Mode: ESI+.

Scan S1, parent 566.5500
m/z 247.236 9 / 264.268 100 "C18H34N+" / 265.272 48 / 282.279 51 "C18H36NO+" / 284.294 18 "C18H38NO+" / 292.298 11 "C20H38N+" / 310.309 31 "C20H40NO+" / 311.307 10 / 327.335 17 / 566.557 11 "C36H72NO3+ (precursor)".
Fragments are those of a ceramide. Mass fits Cer 18:1;O2/18:0, C36H71NO3, as [M+H]+. Retention time: 11.0 min.

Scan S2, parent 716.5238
m/z 95.086 22 "C7H11+" / 184.076 43 "C12H10NO+" / 265.244 13 / 339.291 11 "C21H39O3+" / 384.193 14 / 385.188 11 / 575.503 100 "C37H67O4+ loss of C2H8NO4P" / 576.507 51 "C33H71NO4P+ loss of C6H4O4" / 577.516 82 "C37H69O4+ loss of C2H6NO4P" / 578.518 29.
Composition C39H75NO8P+; not identified further. Likely class: Glycerophospholipids. Retention time: 8.5 min.

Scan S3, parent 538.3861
m/z 97.103 17 / 155.015 17 / 266.286 18 "C18H36N+" / 284.294 15 "C18H38NO+" / 366.372 26 "C24H48NO+ loss of C3H9O6P" / 367.373 18 / 397.369 100 "C25H49O3+ loss of C2H8NO4P" / 398.374 50 / 522.523 36 / 536.574 70.
Level 3: LPE 22:0 | C27H56NO7P | [M+H]+. Retention time: 8.9 min.

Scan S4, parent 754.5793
m/z 184.073 100 "C5H15NO4P+" / 276.268 27 "C19H34N+" / 280.263 16 "C18H34NO+" / 538.493 17 / 556.503 13 / 709.380 14 / 710.384 24 / 711.380 26 / 712.381 16 / 713.378 12.
Level 4: C43H81NO7P+. Retention time: 11.0 min.

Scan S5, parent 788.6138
m/z 87.041 8 / 92.876 9 / 124.112 9 "C8H14N+" / 184.073 100 "C5H15NO4P+" / 185.079 21 / 211.161 9 / 360.901 9 / 648.542 10 / 786.588 11 / 788.622 19 "C44H87NO8P+ (precursor)".
[M+H]+ of PC 36:1, C44H86NO8P (rule-based lipid annotation). Retention time: 7.3 min.

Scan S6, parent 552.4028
m/z 135.113 15 / 155.011 16 "C3H8O5P+" / 252.273 25 / 264.269 89 "C18H34N+" / 265.271 14 / 282.285 20 / 380.385 23 / 381.399 24 / 411.381 100 "C26H51O3+ loss of C2H8NO4P" / 412.391 50.
Level 3: LPE 23:0 | C28H58NO7P | [M+H]+. Retention time: 9.3 min.

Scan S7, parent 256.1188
m/z 102.102 17 / 103.098 10 / 106.046 10 / 112.036 12 / 124.041 9 / 125.046 12 / 130.064 11 "C9H8N+ loss of C3H10O5" / 141.038 10 / 142.051 100 "C6H8NO3+ loss of C6H10O2" / 186.933 10.
Ion C12H18NO5+, likely [M+H]+ of C12H17NO5; structure open. Retention time: 4.2 min.
Candidates for C12H17NO5 [M+H]+, with the chance of each: Cc1cc2c(c(=O)[nH]1)OC(C(O)CC(C)CO)O2 (in silico) 0.11 | Cc1cc2c(c(=O)[nH]1)OC(C(O)CC(C)(C)O)O2 (in silico) 0.04 | something else 0.85

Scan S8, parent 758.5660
m/z 87.051 5 / 177.131 5 / 184.074 100 "C5H15NO4P+" / 185.076 5 / 212.107 6 "C14H14NO+" / 257.190 5 "C18H25O+" / 368.306 6 / 645.546 7 "C41H73O5+ loss of CH8NO3P" / 702.632 6 / 756.981 5.
[M+H]+ of PC 34:2, C42H80NO8P (rule-based lipid annotation). Retention time: 12.2 min.

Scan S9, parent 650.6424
m/z 79.053 14 "C6H7+" / 252.270 17 "C17H34N+" / 253.271 17 / 264.268 100 "C18H34N+" / 265.272 32 / 282.280 26 "C18H36NO+" / 311.257 13 "C19H35O3+" / 633.650 15 / 647.438 26 / 648.424 18.
Lipid: Cer 18:1;O2/24:0 (C42H83NO3, [M+H]+). Retention time: 12.7 min.

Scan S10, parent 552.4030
m/z 86.095 15 / 104.108 16 "C5H14NO+" / 105.111 14 / 125.133 14 "C9H17+" / 184.075 100 / 209.032 13 / 268.273 15 / 353.223 13 / 395.249 13 / 552.398 14 "C28H59NO7P+ (precursor)".
Level 3: LPC 20:0 | C28H58NO7P | [M+H]+. Retention time: 8.2 min.

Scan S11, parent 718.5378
m/z 107.088 17 / 123.120 20 / 184.076 73 "C12H10NO+" / 308.292 23 / 339.289 17 "C21H39O3+" / 575.501 74 "C37H67O4+ loss of C2H10NO4P" / 576.503 35 / 577.518 100 "C37H69O4+ loss of C2H8NO4P" / 578.524 74 "C33H73NO4P+ loss of C6H4O4" / 579.536 22 "C37H71O4+ loss of C2H6NO4P".
Composition C39H77NO8P+; not identified further. Likely class: Glycerophospholipids. Retention time: 10.5 min.

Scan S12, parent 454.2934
m/z 85.107 9 / 95.088 11 / 98.985 9 "H4O4P+" / 123.117 17 "C9H15+" / 173.021 12 "C3H10O6P+" / 175.125 10 / 239.242 10 / 282.282 25 / 313.275 100 "C19H37O3+ loss of C2H8NO4P" / 314.274 18.
Fragments are those of a lysophosphatidylethanolamine. Mass fits LPE 16:0, C21H44NO7P, as [M+H]+. The spectrum gives chain length, not branching or attachment site. Retention time: 6.7 min.

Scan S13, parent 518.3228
m/z 86.117 8 / 104.109 37 / 146.984 39 "C4H4O4P+" / 155.011 7 / 313.273 30 "C19H37O3+" / 314.276 11 / 415.219 7 "C19H37NaO6P+ loss of C5H13NO" / 459.250 100 "C21H41NaO7P+ loss of C3H9N" / 460.256 21 / 462.257 11 "C20H42NNaO7P+ loss of C4H8".
Lipid LPC 16:0 (C24H50NO7P, [M+Na]+); chains and positions are not fixed. Retention time: 6.8 min.

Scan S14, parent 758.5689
m/z 104.114 8 / 125.007 8 / 138.057 6 / 184.074 100 "C5H15NO4P+" / 185.080 14 / 325.243 6 / 458.137 6 / 496.350 9 / 756.550 6 / 758.577 10 "C42H81NO8P+ (precursor)".
[M+H]+ of PC 34:2, C42H80NO8P (rule-based lipid annotation). Retention time: 7.6 min.

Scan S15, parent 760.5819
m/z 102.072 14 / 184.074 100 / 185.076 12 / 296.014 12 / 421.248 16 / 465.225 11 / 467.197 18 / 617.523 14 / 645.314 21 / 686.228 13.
Fragments are those of a phosphatidylcholine. Mass fits PC 34:1, C42H82NO8P, as [M+H]+. Only the total of carbons and double bonds is known. Retention time: 7.1 min.

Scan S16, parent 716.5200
m/z 164.148 12 / 184.076 17 "C12H10NO+" / 311.264 21 / 323.295 18 "C21H39O2+" / 337.269 13 / 575.504 100 "C37H67O4+ loss of C2H8NO4P" / 576.507 42 / 577.517 57 "C37H69O4+ loss of C2H6NO4P" / 578.518 33 / 579.529 14.
Composition C39H75NO8P+; not identified further. Likely class: Glycerophospholipids. Retention time: 8.0 min.

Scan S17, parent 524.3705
m/z 123.122 12 / 189.012 12 / 242.017 12 / 242.286 13 "C16H36N+" / 270.318 13 / 334.212 14 "C16H33NO4P+ loss of C10H22O3" / 352.359 24 "C23H46NO+ loss of C3H9O6P" / 354.371 12 "C23H48NO+ loss of C3H7O6P" / 383.355 32 "C24H47O3+ loss of C2H8NO4P" / 522.598 100.
Lipid: LPE 21:0 (C26H54NO7P, [M+H]+). Retention time: 8.5 min.

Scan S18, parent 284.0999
m/z 109.051 6 / 110.037 16 / 121.921 4 / 134.047 6 "C5H4N5+ loss of C5H10O5" / 135.032 71 / 136.032 10 / 152.058 100 / 153.042 19 / 153.062 8.
Ion C10H14N5O5+, likely [M+H]+ of C10H13N5O5; structure open. Likely class: Purine nucleosides. Retention time: 0.7 min.
Candidates for C10H13N5O5 [M+H]+, with the chance of each: Guanosine, Nc1nc2c(ncn2C2OC(CO)C(O)C2O)c(=O)[nH]1 0.41 | something else 0.59

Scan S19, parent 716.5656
m/z 252.267 23 "C17H34N+" / 264.269 100 "C18H34N+" / 265.273 21 / 282.279 13 "C18H36NO+" / 506.493 11 "C33H64NO2+" / 518.492 34 "C34H64NO2+ loss of C6H14O7" / 519.494 13 / 536.501 32 "C34H66NO3+ loss of C6H12O6" / 537.507 13 / 575.502 14.
Tentative: HexCer 34:1;O3 (C40H77NO9, [M+H]+). Compound class: hexosylceramide. Retention time: 10.7 min.

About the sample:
Species named by the depositors: Homo sapiens
MS platform: maXis
Preparation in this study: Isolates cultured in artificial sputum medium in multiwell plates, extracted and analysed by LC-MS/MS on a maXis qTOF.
Medium: artificial sputum medium
Material: culture
Dataset: CF Strains ASM Media
